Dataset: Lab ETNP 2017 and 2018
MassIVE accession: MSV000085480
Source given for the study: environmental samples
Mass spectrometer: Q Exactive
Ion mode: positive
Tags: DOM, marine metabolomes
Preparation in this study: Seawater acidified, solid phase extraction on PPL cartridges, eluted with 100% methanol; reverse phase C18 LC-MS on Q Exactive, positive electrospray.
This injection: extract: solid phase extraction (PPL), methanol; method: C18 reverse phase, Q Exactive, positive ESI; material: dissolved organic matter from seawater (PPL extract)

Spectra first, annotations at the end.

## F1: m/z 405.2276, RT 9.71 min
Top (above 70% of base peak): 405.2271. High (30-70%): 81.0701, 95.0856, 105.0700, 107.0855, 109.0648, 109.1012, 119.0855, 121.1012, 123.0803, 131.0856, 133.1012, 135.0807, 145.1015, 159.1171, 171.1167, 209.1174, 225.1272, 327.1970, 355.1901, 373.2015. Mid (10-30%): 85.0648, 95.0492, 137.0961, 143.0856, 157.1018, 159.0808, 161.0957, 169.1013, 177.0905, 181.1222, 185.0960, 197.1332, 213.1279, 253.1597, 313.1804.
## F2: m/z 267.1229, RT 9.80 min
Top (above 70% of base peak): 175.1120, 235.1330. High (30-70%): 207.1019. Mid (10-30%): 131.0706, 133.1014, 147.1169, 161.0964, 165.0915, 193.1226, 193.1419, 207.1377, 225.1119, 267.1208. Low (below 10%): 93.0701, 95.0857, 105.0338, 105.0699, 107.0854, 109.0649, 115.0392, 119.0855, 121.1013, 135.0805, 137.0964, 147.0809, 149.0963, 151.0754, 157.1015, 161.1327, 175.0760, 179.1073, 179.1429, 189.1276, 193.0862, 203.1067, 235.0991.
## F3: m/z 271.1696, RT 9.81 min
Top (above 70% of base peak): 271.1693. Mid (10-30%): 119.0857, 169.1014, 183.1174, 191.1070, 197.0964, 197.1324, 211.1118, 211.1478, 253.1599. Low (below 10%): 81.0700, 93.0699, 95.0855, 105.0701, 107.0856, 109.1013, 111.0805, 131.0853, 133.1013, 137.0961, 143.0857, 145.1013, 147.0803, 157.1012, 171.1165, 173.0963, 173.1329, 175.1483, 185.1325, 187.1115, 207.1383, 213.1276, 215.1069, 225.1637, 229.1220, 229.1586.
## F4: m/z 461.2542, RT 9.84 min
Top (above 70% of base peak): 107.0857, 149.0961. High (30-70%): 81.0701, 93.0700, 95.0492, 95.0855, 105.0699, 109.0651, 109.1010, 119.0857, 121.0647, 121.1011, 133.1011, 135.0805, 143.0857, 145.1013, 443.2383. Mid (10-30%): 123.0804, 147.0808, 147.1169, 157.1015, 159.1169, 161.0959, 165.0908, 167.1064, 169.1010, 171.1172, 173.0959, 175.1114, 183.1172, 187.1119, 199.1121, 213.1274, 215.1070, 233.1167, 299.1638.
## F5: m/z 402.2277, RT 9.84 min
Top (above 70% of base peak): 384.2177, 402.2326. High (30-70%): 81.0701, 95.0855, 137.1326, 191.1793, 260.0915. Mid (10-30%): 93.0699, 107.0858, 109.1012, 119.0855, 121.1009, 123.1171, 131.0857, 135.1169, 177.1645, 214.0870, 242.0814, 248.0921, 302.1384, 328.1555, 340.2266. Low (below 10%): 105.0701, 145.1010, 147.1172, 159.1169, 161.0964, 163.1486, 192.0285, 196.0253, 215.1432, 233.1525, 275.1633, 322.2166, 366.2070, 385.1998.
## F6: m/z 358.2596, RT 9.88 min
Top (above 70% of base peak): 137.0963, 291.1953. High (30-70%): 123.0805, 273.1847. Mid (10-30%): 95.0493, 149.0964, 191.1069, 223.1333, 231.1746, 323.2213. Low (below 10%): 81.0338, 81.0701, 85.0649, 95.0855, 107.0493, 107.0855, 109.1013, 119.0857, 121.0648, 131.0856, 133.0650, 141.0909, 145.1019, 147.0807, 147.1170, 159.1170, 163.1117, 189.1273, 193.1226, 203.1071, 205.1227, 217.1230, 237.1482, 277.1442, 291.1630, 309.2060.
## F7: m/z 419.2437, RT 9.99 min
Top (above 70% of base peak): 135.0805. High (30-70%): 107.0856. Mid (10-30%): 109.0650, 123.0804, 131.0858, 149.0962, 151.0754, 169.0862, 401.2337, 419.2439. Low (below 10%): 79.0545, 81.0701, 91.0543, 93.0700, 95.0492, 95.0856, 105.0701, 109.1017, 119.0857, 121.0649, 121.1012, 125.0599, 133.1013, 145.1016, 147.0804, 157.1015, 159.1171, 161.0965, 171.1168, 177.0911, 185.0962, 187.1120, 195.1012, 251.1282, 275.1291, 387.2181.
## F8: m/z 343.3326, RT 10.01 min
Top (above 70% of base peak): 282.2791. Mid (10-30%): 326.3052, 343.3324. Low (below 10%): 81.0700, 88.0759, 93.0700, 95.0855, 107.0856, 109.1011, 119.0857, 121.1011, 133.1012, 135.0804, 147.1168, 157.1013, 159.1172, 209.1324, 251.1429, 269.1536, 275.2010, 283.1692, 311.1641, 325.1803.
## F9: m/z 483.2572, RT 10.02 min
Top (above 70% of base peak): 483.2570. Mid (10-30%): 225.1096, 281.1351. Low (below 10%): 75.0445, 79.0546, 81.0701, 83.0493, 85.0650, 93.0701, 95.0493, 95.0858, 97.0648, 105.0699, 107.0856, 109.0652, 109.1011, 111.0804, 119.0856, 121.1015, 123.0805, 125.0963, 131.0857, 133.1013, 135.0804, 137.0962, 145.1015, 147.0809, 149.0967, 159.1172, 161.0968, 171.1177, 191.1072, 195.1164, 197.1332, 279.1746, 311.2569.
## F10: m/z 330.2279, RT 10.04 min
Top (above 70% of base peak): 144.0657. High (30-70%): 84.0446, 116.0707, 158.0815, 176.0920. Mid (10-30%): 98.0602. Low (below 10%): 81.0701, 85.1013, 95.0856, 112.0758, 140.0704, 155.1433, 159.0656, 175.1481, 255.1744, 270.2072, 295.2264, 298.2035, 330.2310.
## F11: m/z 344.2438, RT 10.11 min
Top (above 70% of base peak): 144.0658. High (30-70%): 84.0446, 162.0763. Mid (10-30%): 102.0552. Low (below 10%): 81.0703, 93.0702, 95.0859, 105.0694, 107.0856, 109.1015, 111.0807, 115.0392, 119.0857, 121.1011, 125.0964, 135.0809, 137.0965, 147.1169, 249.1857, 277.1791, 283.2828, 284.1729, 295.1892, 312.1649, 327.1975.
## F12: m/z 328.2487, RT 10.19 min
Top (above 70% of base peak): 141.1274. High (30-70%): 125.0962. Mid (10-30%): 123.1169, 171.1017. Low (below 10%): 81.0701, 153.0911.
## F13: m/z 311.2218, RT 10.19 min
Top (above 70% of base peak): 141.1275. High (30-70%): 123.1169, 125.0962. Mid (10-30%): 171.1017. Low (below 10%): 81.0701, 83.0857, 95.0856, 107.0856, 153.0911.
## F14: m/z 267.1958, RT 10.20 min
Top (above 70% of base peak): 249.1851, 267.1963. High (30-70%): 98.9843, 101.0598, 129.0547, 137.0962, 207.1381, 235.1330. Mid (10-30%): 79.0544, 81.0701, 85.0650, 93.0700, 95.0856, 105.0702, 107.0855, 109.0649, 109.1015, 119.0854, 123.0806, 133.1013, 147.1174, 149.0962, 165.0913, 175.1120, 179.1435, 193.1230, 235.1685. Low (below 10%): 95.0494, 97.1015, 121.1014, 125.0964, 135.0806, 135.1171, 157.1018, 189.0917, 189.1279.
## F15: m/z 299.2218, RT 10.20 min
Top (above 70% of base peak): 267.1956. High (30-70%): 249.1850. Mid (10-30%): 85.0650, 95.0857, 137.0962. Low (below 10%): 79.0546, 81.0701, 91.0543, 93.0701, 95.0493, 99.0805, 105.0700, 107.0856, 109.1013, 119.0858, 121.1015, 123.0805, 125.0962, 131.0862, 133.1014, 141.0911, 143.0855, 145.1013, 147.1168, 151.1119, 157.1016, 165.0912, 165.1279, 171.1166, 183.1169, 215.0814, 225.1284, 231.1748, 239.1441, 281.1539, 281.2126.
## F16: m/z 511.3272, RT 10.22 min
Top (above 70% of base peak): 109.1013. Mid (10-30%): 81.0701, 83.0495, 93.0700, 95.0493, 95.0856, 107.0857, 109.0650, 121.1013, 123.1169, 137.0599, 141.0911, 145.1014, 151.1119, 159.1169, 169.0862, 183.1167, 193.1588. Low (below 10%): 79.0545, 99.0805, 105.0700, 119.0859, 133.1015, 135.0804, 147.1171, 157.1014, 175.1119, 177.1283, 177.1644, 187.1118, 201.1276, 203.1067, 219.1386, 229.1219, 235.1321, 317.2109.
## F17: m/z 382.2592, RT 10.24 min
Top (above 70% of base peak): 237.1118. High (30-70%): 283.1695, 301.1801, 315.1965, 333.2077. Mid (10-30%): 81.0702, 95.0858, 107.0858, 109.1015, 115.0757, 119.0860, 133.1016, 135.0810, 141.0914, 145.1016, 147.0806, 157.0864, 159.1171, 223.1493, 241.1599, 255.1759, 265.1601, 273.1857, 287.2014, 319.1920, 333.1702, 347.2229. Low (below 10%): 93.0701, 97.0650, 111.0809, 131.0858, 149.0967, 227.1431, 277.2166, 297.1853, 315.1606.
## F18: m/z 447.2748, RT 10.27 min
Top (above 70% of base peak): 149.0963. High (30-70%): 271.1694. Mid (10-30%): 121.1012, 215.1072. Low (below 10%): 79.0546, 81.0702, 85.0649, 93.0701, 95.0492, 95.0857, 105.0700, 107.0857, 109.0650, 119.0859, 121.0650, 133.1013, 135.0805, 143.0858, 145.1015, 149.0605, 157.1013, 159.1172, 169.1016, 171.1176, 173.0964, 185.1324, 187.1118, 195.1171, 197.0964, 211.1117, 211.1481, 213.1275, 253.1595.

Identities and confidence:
F1 (405.2276): Composition C23H33O6+; not identified further.
Fragment ions: 405.2271 = C23H33O6+ precursor | 373.2015 = C22H29O5+ | 355.1901 = C22H27O4+ | 327.1970 = C21H27O3+ | 313.1804 = C20H25O3+ | 253.1597 = C18H21O+ | 225.1272 = C16H17O+ | 213.1279 = C15H17O+ | 209.1174 = C12H17O3+ | 197.1332 = C15H17+ | 185.0960 = C13H13O+ | 181.1222 = C11H17O2+ | 177.0905 = C11H13O2+ | 171.1167 = C13H15+ | 169.1013 = C13H13+ | 161.0957 = C11H13O+ | 159.1171 = C12H15+ | 159.0808 = C11H11O+ | 157.1018 = C12H13+ | 145.1015 = C11H13+ | 143.0856 = C11H11+ | 137.0961 = C9H13O+ | 135.0807 = C9H11O+ | 133.1012 = C10H13+ | 131.0856 = C10H11+ | 123.0803 = C8H11O+ | 121.1012 = C9H13+ | 119.0855 = C9H11+ | 109.1012 = C8H13+ | 109.0648 = C7H9O+ | 107.0855 = C8H11+ | 105.0700 = C8H9+ | 95.0856 = C7H11+ | 95.0492 = C6H7O+ | 85.0648 = C5H9O+ | 81.0701 = C6H9+
F2 (267.1229): Composition C14H19O5+; not identified further.
Fragment ions: 267.1208 = C14H19O5+ precursor | 225.1119 = C12H17O4+ | 207.1019 = C12H15O3+ | 203.1067 = C13H15O2+ | 193.1226 = C12H17O2+ | 193.0862 = C11H13O3+ | 189.1276 = C13H17O+ | 179.1429 = C12H19O+ | 175.1120 = C12H15O+ | 175.0760 = C11H11O2+ | 165.0915 = C10H13O2+ | 161.1327 = C12H17+ | 161.0964 = C11H13O+ | 157.1015 = C12H13+ | 149.0963 = C10H13O+ | 147.1169 = C11H15+ | 147.0809 = C10H11O+ | 137.0964 = C9H13O+ | 135.0805 = C9H11O+ | 133.1014 = C10H13+ | 131.0706 = C6H11O3+ | 121.1013 = C9H13+ | 119.0855 = C9H11+ | 115.0392 = C5H7O3+ | 107.0854 = C8H11+ | 105.0699 = C8H9+ | 105.0338 = C7H5O+ | 95.0857 = C7H11+ | 93.0701 = C7H9+
F3 (271.1696): Composition C18H23O2+; not identified further.
Fragment ions: 271.1693 = C18H23O2+ precursor | 253.1599 = C18H21O+ | 229.1586 = C16H21O+ | 229.1220 = C15H17O2+ | 225.1637 = C17H21+ | 215.1069 = C14H15O2+ | 213.1276 = C15H17O+ | 211.1478 = C16H19+ | 211.1118 = C15H15O+ | 207.1383 = C13H19O2+ | 197.1324 = C15H17+ | 197.0964 = C14H13O+ | 191.1070 = C12H15O2+ | 187.1115 = C13H15O+ | 185.1325 = C14H17+ | 183.1174 = C14H15+ | 175.1483 = C13H19+ | 173.1329 = C13H17+ | 173.0963 = C12H13O+ | 171.1165 = C13H15+ | 169.1014 = C13H13+ | 157.1012 = C12H13+ | 147.0803 = C10H11O+ | 145.1013 = C11H13+ | 143.0857 = C11H11+ | 137.0961 = C9H13O+ | 133.1013 = C10H13+ | 131.0853 = C10H11+ | 119.0857 = C9H11+ | 111.0805 = C7H11O+ | 109.1013 = C8H13+ | 107.0856 = C8H11+ | 105.0701 = C8H9+ | 95.0855 = C7H11+ | 93.0699 = C7H9+ | 81.0700 = C6H9+
F4 (461.2542): Composition C26H37O7+; not identified further.
Fragment ions: 299.1638 = C19H23O3+ | 233.1167 = C14H17O3+ | 215.1070 = C14H15O2+ | 213.1274 = C15H17O+ | 199.1121 = C14H15O+ | 187.1119 = C13H15O+ | 183.1172 = C14H15+ | 175.1114 = C12H15O+ | 173.0959 = C12H13O+ | 171.1172 = C13H15+ | 169.1010 = C13H13+ | 167.1064 = C10H15O2+ | 165.0908 = C10H13O2+ | 161.0959 = C11H13O+ | 159.1169 = C12H15+ | 157.1015 = C12H13+ | 149.0961 = C10H13O+ | 147.1169 = C11H15+ | 147.0808 = C10H11O+ | 145.1013 = C11H13+ | 143.0857 = C11H11+ | 135.0805 = C9H11O+ | 133.1011 = C10H13+ | 123.0804 = C8H11O+ | 121.1011 = C9H13+ | 121.0647 = C8H9O+ | 119.0857 = C9H11+ | 109.1010 = C8H13+ | 109.0651 = C7H9O+ | 107.0857 = C8H11+ | 105.0699 = C8H9+ | 95.0855 = C7H11+ | 95.0492 = C6H7O+ | 93.0700 = C7H9+ | 81.0701 = C6H9+
F5 (402.2277): Unknown.
F6 (358.2596): C19H36NO5+; most likely C19H32O5 as [M+NH4]+. No structure assigned.
Fragment ions: 323.2213 = C19H31O4+ | 309.2060 = C18H29O4+ | 291.1953 = C18H27O3+ | 273.1847 = C18H25O2+ | 231.1746 = C16H23O+ | 193.1226 = C12H17O2+ | 191.1069 = C12H15O2+ | 189.1273 = C13H17O+ | 163.1117 = C11H15O+ | 159.1170 = C12H15+ | 149.0964 = C10H13O+ | 145.1019 = C11H13+ | 141.0909 = C8H13O2+ | 137.0963 = C9H13O+ | 133.0650 = C9H9O+ | 123.0805 = C8H11O+ | 107.0855 = C8H11+ | 107.0493 = C7H7O+ | 95.0855 = C7H11+ | 95.0493 = C6H7O+ | 85.0649 = C5H9O+ | 81.0701 = C6H9+
F7 (419.2437): Composition C24H35O6+; not identified further.
Fragment ions: 419.2439 = C24H35O6+ precursor | 401.2337 = C24H33O5+ | 387.2181 = C23H31O5+ | 275.1291 = C16H19O4+ | 251.1282 = C14H19O4+ | 195.1012 = C11H15O3+ | 187.1120 = C13H15O+ | 185.0962 = C13H13O+ | 177.0911 = C11H13O2+ | 171.1168 = C13H15+ | 169.0862 = C9H13O3+ | 161.0965 = C11H13O+ | 159.1171 = C12H15+ | 157.1015 = C12H13+ | 151.0754 = C9H11O2+ | 149.0962 = C10H13O+ | 147.0804 = C10H11O+ | 145.1016 = C11H13+ | 135.0805 = C9H11O+ | 133.1013 = C10H13+ | 131.0858 = C10H11+ | 125.0599 = C7H9O2+ | 123.0804 = C8H11O+ | 121.1012 = C9H13+ | 121.0649 = C8H9O+ | 119.0857 = C9H11+ | 109.1017 = C8H13+ | 109.0650 = C7H9O+ | 107.0856 = C8H11+ | 105.0701 = C8H9+ | 95.0856 = C7H11+ | 95.0492 = C6H7O+ | 93.0700 = C7H9+ | 91.0543 = C7H7+ | 81.0701 = C6H9+ | 79.0545 = C6H7+
F8 (343.3326): C20H43N2O2+; most likely C20H42N2O2 as [M+H]+. No structure assigned.
Fragment ions: 343.3324 = C20H43N2O2+ precursor | 326.3052 = C20H40NO2+ | 282.2791 = C18H36NO+
F9 (483.2572): C23H40NaO9+; most likely C23H40O9 as [M+Na]+. No structure assigned.
Fragment ions: 483.2570 = C23H40NaO9+ precursor | 281.1351 = C13H22NaO5+ | 279.1746 = C20H23O+ | 225.1096 = C10H18NaO4+ | 197.1332 = C15H17+ | 195.1164 = C15H15+ | 191.1072 = C12H15O2+ | 171.1177 = C13H15+ | 161.0968 = C11H13O+ | 159.1172 = C12H15+ | 149.0967 = C10H13O+ | 147.0809 = C10H11O+ | 145.1015 = C11H13+ | 137.0962 = C9H13O+ | 135.0804 = C9H11O+ | 133.1013 = C10H13+ | 131.0857 = C10H11+ | 125.0963 = C8H13O+ | 123.0805 = C8H11O+ | 121.1015 = C9H13+ | 119.0856 = C9H11+ | 111.0804 = C7H11O+ | 109.1011 = C8H13+ | 109.0652 = C7H9O+ | 107.0856 = C8H11+ | 105.0699 = C8H9+ | 97.0648 = C6H9O+ | 95.0858 = C7H11+ | 95.0493 = C6H7O+ | 93.0701 = C7H9+ | 85.0650 = C5H9O+ | 83.0493 = C5H7O+ | 81.0701 = C6H9+ | 79.0546 = C6H7+ | 75.0445 = C3H7O2+
F10 (330.2279): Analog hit: aminoadipic-acid-C10:0 | CCCCCCCCCC(=O)NC(CCCC(=O)O)C(=O)O | [M+H]+ | delta +14.0157 | +CH2. So [M+H]+ of C17H31NO5. Reads as one more CH2 (methylated form or homolog). Treat the relationship as a lead only.
Fragment ions: 330.2310 = C17H32NO5+ precursor | 176.0920 = C7H14NO4+ | 159.0656 = C7H11O4+ | 158.0815 = C7H12NO3+ | 155.1433 = C10H19O+ | 144.0657 = C6H10NO3+ | 116.0707 = C5H10NO2+ | 112.0758 = C6H10NO+ | 98.0602 = C5H8NO+ | 95.0856 = C7H11+ | 85.1013 = C6H13+ | 84.0446 = C4H6NO+ | 81.0701 = C6H9+
F11 (344.2438): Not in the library, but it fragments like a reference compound (CCCCCCCCCCCCC(=O)NC(CCCC(=O)O)C(=O)O) offset by -14.0157 = -CH2. So [M+H]+ of C18H33NO5. The formula is firmer than the structure.
Fragment ions: 162.0763 = C6H12NO4+ | 144.0658 = C6H10NO3+ | 109.1015 = C8H13+ | 102.0552 = C4H8NO2+ | 95.0859 = C7H11+ | 84.0446 = C4H6NO+ | 81.0703 = C6H9+
F12 (328.2487): Composition C18H34NO4+; not identified further.
Fragment ions: 171.1017 = C9H15O3+ | 153.0911 = C9H13O2+ | 141.1274 = C9H17O+ | 125.0962 = C8H13O+ | 123.1169 = C9H15+
F13 (311.2218): Ion formula probably C18H31O4+.
Fragment ions: 171.1017 = C9H15O3+ | 153.0911 = C9H13O2+ | 141.1275 = C9H17O+ | 125.0962 = C8H13O+ | 123.1169 = C9H15+ | 81.0701 = C6H9+
F14 (267.1958): Composition C16H27O3+; not identified further.
Fragment ions: 267.1963 = C16H27O3+ precursor | 249.1851 = C16H25O2+ | 235.1685 = C15H23O2+ | 207.1381 = C13H19O2+ | 193.1230 = C12H17O2+ | 189.1279 = C13H17O+ | 179.1435 = C12H19O+ | 165.0913 = C10H13O2+ | 149.0962 = C10H13O+ | 147.1174 = C11H15+ | 137.0962 = C9H13O+ | 135.1171 = C10H15+ | 135.0806 = C9H11O+ | 133.1013 = C10H13+ | 129.0547 = C6H9O3+ | 125.0964 = C8H13O+ | 123.0806 = C8H11O+ | 121.1014 = C9H13+ | 119.0854 = C9H11+ | 109.1015 = C8H13+ | 109.0649 = C7H9O+ | 107.0855 = C8H11+ | 105.0702 = C8H9+ | 101.0598 = C5H9O2+ | 97.1015 = C7H13+ | 95.0856 = C7H11+ | 95.0494 = C6H7O+ | 93.0700 = C7H9+ | 85.0650 = C5H9O+ | 81.0701 = C6H9+ | 79.0544 = C6H7+
F15 (299.2218): C17H31O4+; most likely C17H30O4 as [M+H]+. No structure assigned.
Fragment ions: 281.2126 = C17H29O3+ | 267.1956 = C16H27O3+ | 249.1850 = C16H25O2+ | 183.1169 = C14H15+ | 151.1119 = C10H15O+ | 147.1168 = C11H15+ | 141.0911 = C8H13O2+ | 137.0962 = C9H13O+ | 133.1014 = C10H13+ | 123.0805 = C8H11O+ | 121.1015 = C9H13+ | 119.0858 = C9H11+ | 109.1013 = C8H13+ | 107.0856 = C8H11+ | 105.0700 = C8H9+ | 99.0805 = C6H11O+ | 95.0857 = C7H11+ | 93.0701 = C7H9+ | 85.0650 = C5H9O+ | 81.0701 = C6H9+
F16 (511.3272): C28H47O8+; most likely C28H46O8 as [M+H]+. No structure assigned.
Fragment ions: 317.2109 = C20H29O3+ | 235.1321 = C14H19O3+ | 229.1219 = C15H17O2+ | 219.1386 = C14H19O2+ | 203.1067 = C13H15O2+ | 201.1276 = C14H17O+ | 193.1588 = C13H21O+ | 187.1118 = C13H15O+ | 183.1167 = C14H15+ | 177.1644 = C13H21+ | 177.1283 = C12H17O+ | 175.1119 = C12H15O+ | 169.0862 = C9H13O3+ | 159.1169 = C12H15+ | 157.1014 = C12H13+ | 151.1119 = C10H15O+ | 147.1171 = C11H15+ | 145.1014 = C11H13+ | 141.0911 = C8H13O2+ | 137.0599 = C8H9O2+ | 135.0804 = C9H11O+ | 133.1015 = C10H13+ | 123.1169 = C9H15+ | 121.1013 = C9H13+ | 119.0859 = C9H11+ | 109.1013 = C8H13+ | 109.0650 = C7H9O+ | 107.0857 = C8H11+ | 105.0700 = C8H9+ | 99.0805 = C6H11O+ | 95.0856 = C7H11+ | 95.0493 = C6H7O+ | 93.0700 = C7H9+ | 83.0495 = C5H7O+ | 81.0701 = C6H9+ | 79.0545 = C6H7+
F17 (382.2592): C21H36NO5+; most likely C21H32O5 as [M+NH4]+. No structure assigned.
Fragment ions: 347.2229 = C21H31O4+ | 333.2077 = C20H29O4+ | 319.1920 = C19H27O4+ | 315.1965 = C20H27O3+ | 301.1801 = C19H25O3+ | 297.1853 = C20H25O2+ | 287.2014 = C19H27O2+ | 283.1695 = C19H23O2+ | 277.2166 = C18H29O2+ | 273.1857 = C18H25O2+ | 237.1118 = C13H17O4+ | 159.1171 = C12H15+ | 157.0864 = C8H13O3+ | 149.0967 = C10H13O+ | 147.0806 = C10H11O+ | 145.1016 = C11H13+ | 141.0914 = C8H13O2+ | 135.0810 = C9H11O+ | 133.1016 = C10H13+ | 131.0858 = C10H11+ | 119.0860 = C9H11+ | 115.0757 = C6H11O2+ | 111.0809 = C7H11O+ | 109.1015 = C8H13+ | 107.0858 = C8H11+ | 97.0650 = C6H9O+ | 95.0858 = C7H11+ | 93.0701 = C7H9+ | 81.0702 = C6H9+
F18 (447.2748): Composition C26H39O6+; not identified further.
Fragment ions: 271.1694 = C18H23O2+ | 253.1595 = C18H21O+ | 215.1072 = C14H15O2+ | 149.0963 = C10H13O+ | 149.0605 = C9H9O2+ | 145.1015 = C11H13+ | 121.1012 = C9H13+ | 121.0650 = C8H9O+ | 105.0700 = C8H9+ | 95.0857 = C7H11+
